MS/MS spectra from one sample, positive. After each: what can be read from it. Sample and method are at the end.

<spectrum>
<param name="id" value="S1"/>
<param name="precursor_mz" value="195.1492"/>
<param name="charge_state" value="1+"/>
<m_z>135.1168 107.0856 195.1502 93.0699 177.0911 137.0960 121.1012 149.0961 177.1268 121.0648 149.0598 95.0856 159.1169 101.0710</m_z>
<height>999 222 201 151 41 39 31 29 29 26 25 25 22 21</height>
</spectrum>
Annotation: Peaks explained: 135.1168 C10H15+, 107.0856 C8H11+, 93.0699 C7H9+. Composition C11H19N2O+; not identified further. Confidence 1.00. RT 407 s.

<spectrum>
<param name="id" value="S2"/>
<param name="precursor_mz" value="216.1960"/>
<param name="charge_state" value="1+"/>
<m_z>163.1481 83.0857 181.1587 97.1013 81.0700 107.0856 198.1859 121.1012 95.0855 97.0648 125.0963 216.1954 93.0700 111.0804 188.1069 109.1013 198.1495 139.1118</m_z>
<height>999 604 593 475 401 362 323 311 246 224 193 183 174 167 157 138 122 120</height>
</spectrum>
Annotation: Fragments: 181.1587 C12H21O+, 163.1481 C12H19+, 83.0857 C6H11+. Composition C12H26NO2+; not identified further. Confidence 1.00. RT 409 s.

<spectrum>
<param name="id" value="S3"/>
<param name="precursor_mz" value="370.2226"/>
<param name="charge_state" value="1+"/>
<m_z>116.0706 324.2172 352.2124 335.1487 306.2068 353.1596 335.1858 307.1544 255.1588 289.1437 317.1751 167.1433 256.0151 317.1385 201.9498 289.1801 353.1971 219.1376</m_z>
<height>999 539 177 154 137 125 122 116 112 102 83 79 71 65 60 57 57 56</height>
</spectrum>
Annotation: Assigned ions: 324.2172 C18H30NO4+, 116.0706 C5H10NO2+. Composition C19H32NO6+; not identified further. Likely class: Carboxylic acids and derivatives. Confidence 1.00. RT 410 s.

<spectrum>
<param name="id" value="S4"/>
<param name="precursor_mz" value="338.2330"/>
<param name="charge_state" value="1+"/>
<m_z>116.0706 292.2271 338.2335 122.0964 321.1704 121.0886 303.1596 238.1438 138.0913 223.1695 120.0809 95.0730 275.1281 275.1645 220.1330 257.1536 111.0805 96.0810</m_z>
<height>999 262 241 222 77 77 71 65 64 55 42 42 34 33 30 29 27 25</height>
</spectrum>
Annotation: Peaks explained: 292.2271 C18H30NO2+, 238.1438 C13H20NO3+, 223.1695 C14H23O2+, 138.0913 C8H12NO+, 122.0964 C8H12N+, 116.0706 C5H10NO2+. Ion C19H32NO4+, likely [M+H]+ of C19H31NO4; structure open. Confidence 0.84. RT 411 s.

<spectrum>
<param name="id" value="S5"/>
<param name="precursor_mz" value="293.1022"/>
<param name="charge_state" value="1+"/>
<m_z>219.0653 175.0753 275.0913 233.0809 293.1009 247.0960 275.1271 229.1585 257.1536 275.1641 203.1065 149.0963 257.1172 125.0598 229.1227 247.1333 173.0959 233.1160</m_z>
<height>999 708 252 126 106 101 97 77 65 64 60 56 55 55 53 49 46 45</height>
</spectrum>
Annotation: Peaks explained: 275.0913 C15H15O5+, 247.0960 C14H15O4+, 233.0809 C13H13O4+, 219.0653 C12H11O4+, 203.1065 C13H15O2+, 175.0753 C11H11O2+. Composition C15H17O6+; not identified further. Confidence 0.99. RT 413 s.

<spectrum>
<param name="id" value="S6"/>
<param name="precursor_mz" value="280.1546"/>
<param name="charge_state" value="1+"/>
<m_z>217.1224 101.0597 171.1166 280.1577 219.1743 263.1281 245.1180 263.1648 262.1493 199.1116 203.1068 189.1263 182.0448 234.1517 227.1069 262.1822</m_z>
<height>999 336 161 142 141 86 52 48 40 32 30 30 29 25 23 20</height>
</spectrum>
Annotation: Peaks explained: 217.1224 C14H17O2+, 171.1166 C13H15+, 101.0597 C5H9O2+. Ion C15H22NO4+, likely [M+NH4]+ of C15H18O4; structure open. Confidence 0.95. RT 415 s.

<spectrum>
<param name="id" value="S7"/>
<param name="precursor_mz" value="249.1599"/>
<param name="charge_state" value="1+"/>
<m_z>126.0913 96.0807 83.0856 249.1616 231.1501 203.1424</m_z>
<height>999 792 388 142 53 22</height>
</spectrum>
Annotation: Assigned ions: 231.1501 C14H19N2O+, 126.0913 C7H12NO+, 96.0807 C6H10N+, 83.0856 C6H11+. Tentative composition C14H21N2O2+. Confidence 0.65. RT 416 s.

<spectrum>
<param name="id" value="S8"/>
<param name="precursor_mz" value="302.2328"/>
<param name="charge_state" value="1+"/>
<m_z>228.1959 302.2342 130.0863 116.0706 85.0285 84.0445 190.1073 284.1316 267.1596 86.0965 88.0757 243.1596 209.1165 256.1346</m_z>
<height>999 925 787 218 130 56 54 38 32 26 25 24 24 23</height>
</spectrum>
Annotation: Main product ions: 228.1959 C13H26NO2+, 130.0863 C6H12NO2+, 116.0706 C5H10NO2+, 85.0285 C4H5O2+. Composition C16H32NO4+; not identified further. Confidence 1.00. RT 416 s.

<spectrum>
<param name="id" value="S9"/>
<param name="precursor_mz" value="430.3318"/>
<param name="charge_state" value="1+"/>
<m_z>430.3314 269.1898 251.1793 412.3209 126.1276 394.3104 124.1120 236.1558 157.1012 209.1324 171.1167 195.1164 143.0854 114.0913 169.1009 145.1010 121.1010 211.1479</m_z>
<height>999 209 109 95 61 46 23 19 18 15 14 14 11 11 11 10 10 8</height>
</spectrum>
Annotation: Fragments: 412.3209 C27H42NO2+, 394.3104 C27H40NO+, 269.1898 C19H25O+, 126.1276 C8H16N+. Composition C27H44NO3+; not identified further. Likely class: Steroids and steroid derivatives. Confidence 1.00. RT 417 s.

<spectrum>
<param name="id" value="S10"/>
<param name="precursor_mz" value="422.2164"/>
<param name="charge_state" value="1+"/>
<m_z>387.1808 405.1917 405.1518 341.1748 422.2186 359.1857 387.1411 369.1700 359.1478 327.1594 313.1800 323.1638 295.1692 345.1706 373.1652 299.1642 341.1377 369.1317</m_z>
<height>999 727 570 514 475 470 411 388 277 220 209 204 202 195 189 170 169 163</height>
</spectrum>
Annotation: Fragment formulas: 405.1917 C22H29O7+, 387.1808 C22H27O6+, 369.1700 C22H25O5+, 359.1857 C21H27O5+, 359.1478 C20H23O6+, 341.1748 C21H25O4+. Ion C22H32NO7+, likely [M+NH4]+ of C22H28O7; structure open. Confidence 0.95. RT 417 s.

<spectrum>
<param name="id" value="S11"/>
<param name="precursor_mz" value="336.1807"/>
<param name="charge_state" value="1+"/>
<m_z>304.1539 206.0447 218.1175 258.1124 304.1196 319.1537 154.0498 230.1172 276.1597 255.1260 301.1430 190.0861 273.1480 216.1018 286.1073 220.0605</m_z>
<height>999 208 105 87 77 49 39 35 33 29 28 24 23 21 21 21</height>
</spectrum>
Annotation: Assigned ions: 304.1539 C17H22NO4+, 206.0447 C10H8NO4+. Composition C18H26NO5+; not identified further. Confidence 1.00. RT 418 s.

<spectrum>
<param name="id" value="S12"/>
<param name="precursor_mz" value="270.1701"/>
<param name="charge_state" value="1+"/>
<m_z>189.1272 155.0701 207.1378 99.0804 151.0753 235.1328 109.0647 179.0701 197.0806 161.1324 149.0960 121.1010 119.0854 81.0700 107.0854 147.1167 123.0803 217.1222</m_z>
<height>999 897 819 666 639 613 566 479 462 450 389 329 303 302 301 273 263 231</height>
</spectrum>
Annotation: Fragments: 207.1378 C13H19O2+, 189.1272 C13H17O+, 155.0701 C8H11O3+, 99.0804 C6H11O+. Composition C14H24NO4+; not identified further. Confidence 0.99. RT 420 s.

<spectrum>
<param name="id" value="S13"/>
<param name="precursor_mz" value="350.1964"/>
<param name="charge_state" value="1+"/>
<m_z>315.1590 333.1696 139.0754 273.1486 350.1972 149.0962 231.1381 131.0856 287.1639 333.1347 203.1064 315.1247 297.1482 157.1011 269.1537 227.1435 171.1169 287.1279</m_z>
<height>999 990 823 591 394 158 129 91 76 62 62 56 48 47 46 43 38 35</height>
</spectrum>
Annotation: Fragment formulas: 333.1696 C19H25O5+, 315.1590 C19H23O4+, 273.1486 C17H21O3+, 139.0754 C8H11O2+. Composition C19H28NO5+; not identified further. Confidence 1.00. RT 427 s.

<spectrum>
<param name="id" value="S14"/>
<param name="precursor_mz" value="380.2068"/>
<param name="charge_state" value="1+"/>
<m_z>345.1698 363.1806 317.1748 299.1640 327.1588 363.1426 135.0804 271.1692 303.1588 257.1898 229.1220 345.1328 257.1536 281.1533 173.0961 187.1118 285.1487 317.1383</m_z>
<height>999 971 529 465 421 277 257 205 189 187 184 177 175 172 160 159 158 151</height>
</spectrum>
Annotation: Assigned ions: 363.1806 C20H27O6+, 345.1698 C20H25O5+, 317.1748 C19H25O4+. Ion C20H30NO6+, likely [M+NH4]+ of C20H26O6; structure open. Confidence 0.96. RT 428 s.

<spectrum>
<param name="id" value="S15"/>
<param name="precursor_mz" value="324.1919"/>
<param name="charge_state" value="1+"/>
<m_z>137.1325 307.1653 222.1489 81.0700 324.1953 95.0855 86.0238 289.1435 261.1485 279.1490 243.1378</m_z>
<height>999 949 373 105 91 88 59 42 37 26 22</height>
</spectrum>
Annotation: Peaks explained: 307.1653 C16H23N2O4+, 222.1489 C13H20NO2+, 137.1325 C10H17+. Ion C16H26N3O4+, likely [M+NH4]+ of C16H22N2O4; structure open. Confidence 0.84. RT 428 s.

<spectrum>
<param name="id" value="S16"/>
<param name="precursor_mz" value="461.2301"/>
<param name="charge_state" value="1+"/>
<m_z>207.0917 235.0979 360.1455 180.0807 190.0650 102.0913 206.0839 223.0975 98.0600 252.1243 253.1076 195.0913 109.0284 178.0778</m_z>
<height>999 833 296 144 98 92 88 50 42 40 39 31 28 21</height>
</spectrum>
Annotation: Fragments: 360.1455 C20H18N5O2+, 235.0979 C14H11N4+, 207.0917 C14H11N2+, 180.0807 C13H10N+. Ion C25H29N6O3+, likely [M+H]+ of C25H28N6O3; structure open. Likely class: Benzene and substituted derivatives. Confidence 0.98. RT 430 s.

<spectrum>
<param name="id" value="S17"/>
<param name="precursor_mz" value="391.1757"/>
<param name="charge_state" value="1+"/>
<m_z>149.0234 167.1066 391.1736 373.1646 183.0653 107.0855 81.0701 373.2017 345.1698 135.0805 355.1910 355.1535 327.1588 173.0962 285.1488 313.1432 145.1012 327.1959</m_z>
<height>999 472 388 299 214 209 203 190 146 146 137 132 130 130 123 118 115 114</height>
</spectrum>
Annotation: Composition C21H27O7+; not identified further. Confidence 0.99. RT 431 s.

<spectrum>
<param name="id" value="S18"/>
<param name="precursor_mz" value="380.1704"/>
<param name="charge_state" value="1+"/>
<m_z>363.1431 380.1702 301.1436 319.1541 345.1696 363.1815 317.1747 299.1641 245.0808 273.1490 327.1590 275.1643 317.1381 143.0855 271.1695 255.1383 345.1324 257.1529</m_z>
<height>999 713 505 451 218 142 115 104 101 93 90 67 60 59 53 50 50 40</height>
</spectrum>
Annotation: Fragments: 363.1431 C19H23O7+, 301.1436 C18H21O4+. Ion C19H26NO7+, likely [M+NH4]+ of C19H22O7; structure open. Confidence 0.91. RT 432 s.

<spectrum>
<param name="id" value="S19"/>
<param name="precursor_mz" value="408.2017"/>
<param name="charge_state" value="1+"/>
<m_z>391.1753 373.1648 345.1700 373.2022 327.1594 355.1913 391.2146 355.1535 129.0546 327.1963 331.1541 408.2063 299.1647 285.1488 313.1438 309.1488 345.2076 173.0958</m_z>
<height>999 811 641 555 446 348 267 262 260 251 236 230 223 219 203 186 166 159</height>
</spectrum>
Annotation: Fragment formulas: 391.1753 C21H27O7+, 373.1648 C21H25O6+, 345.1700 C20H25O5+, 327.1594 C20H23O4+. Ion C21H30NO7+, likely [M+NH4]+ of C21H26O7; structure open. Confidence 0.94. RT 433 s.

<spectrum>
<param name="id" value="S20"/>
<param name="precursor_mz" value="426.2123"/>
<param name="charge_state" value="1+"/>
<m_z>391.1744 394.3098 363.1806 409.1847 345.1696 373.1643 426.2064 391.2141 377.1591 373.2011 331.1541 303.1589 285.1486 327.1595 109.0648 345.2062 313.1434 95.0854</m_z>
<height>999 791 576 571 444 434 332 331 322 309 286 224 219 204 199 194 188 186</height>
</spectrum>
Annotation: Fragments: 391.1744 C21H27O7+, 363.1806 C20H27O6+. Ion C21H32NO8+, likely [M+NH4]+ of C21H28O8; structure open. Confidence 0.94. RT 435 s.

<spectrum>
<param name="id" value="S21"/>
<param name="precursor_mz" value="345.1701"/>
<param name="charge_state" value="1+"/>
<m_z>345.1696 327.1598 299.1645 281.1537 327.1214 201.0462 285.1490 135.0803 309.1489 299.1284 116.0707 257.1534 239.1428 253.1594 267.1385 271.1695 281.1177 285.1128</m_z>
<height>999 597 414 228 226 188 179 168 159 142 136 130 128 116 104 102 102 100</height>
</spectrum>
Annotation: Fragment formulas: 327.1598 C20H23O4+, 299.1645 C19H23O3+, 285.1490 C18H21O3+, 281.1537 C19H21O2+. Composition C20H25O5+; not identified further. Confidence 1.00. RT 439 s.

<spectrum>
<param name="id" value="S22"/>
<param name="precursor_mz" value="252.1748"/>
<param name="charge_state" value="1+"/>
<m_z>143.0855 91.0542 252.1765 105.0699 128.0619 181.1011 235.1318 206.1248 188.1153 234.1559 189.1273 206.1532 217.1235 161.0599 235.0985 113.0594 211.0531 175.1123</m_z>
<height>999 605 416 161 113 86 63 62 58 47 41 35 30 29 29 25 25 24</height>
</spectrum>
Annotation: Fragment formulas: 181.1011 C14H13+, 143.0855 C11H11+, 105.0699 C8H9+, 91.0542 C7H7+. Composition C18H22N+; not identified further. Confidence 0.99. RT 441 s.

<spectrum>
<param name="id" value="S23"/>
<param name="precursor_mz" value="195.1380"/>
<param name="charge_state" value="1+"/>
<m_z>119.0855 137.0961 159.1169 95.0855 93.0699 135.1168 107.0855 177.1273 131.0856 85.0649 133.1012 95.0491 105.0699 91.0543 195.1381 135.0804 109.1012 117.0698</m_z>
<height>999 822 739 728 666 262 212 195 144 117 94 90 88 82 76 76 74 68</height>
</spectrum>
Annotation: Fragments: 159.1169 C12H15+, 137.0961 C9H13O+, 135.1168 C10H15+, 119.0855 C9H11+, 95.0855 C7H11+, 93.0699 C7H9+. Composition C12H19O2+; not identified further. Confidence 1.00. RT 442 s.

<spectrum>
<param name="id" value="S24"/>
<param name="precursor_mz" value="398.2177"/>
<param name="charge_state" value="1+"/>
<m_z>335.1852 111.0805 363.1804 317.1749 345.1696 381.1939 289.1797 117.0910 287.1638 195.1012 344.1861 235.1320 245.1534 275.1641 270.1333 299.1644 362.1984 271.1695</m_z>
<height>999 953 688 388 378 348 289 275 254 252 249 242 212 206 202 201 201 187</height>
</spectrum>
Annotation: Assigned ions: 335.1852 C19H27O5+, 111.0805 C7H11O+. Composition C20H32NO7+; not identified further. Confidence 0.99. RT 443 s.

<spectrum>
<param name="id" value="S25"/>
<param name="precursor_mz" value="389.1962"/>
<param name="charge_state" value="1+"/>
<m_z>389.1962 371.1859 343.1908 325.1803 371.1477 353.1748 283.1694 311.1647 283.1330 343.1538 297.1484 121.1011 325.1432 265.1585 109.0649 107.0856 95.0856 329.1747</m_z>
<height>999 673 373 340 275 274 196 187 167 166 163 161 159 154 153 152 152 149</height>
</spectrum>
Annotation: Assigned ions: 371.1859 C22H27O5+, 343.1908 C21H27O4+. Composition C22H29O6+; not identified further. Confidence 1.00. RT 444 s.

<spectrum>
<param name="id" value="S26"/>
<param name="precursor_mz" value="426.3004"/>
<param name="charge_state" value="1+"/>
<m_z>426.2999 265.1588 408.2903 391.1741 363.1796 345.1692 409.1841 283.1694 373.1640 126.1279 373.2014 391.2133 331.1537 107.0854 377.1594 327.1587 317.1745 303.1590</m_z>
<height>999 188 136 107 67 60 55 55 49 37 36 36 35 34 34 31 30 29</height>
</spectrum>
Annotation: Assigned ions: 408.2903 C27H38NO2+, 265.1588 C19H21O+. Ion C27H40NO3+, likely [M+H]+ of C27H39NO3; structure open. Likely class: Steroids and steroid derivatives. Confidence 0.93. RT 444 s.

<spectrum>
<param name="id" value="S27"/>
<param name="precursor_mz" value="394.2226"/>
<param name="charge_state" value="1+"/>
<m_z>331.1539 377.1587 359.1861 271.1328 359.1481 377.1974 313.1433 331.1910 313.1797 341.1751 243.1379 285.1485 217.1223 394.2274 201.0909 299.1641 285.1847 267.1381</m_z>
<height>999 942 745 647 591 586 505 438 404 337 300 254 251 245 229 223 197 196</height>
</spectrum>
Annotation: Main product ions: 359.1861 C21H27O5+, 331.1910 C20H27O4+, 331.1539 C19H23O5+, 313.1433 C19H21O4+. Ion C21H32NO6+, likely [M+NH4]+ of C21H28O6; structure open. Confidence 0.96. RT 449 s.

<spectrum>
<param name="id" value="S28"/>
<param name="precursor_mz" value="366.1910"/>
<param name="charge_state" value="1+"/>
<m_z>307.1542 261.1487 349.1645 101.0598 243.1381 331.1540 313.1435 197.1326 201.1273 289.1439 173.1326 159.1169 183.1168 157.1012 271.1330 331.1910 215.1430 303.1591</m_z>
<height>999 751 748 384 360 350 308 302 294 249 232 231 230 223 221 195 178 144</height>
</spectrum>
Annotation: Peaks explained: 349.1645 C19H25O6+, 307.1542 C17H23O5+, 261.1487 C16H21O3+, 101.0598 C5H9O2+. Ion C19H28NO6+, likely [M+NH4]+ of C19H24O6; structure open. Confidence 0.97. RT 450 s.

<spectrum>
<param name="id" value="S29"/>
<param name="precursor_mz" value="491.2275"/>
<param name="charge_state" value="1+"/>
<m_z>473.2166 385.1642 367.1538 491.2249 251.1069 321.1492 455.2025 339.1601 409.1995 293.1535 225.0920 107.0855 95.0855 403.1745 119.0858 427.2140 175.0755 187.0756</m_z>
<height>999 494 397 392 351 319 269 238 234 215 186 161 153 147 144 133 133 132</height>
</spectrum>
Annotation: Peaks explained: 473.2166 C26H33O8+, 385.1642 C22H25O6+, 339.1601 C21H23O4+, 251.1069 C17H15O2+. Composition C26H35O9+; not identified further. Confidence 0.96. RT 452 s.

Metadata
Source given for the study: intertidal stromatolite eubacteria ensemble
Mass spectrometer: Q Exactive
Study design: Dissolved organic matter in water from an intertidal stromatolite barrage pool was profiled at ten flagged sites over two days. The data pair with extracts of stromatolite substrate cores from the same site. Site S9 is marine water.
Setting: stromatolite barrage pool
Method: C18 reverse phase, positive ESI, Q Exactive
Material: pool water (dissolved organic matter)
Extract: methanol (100%)
Site: S1
Title: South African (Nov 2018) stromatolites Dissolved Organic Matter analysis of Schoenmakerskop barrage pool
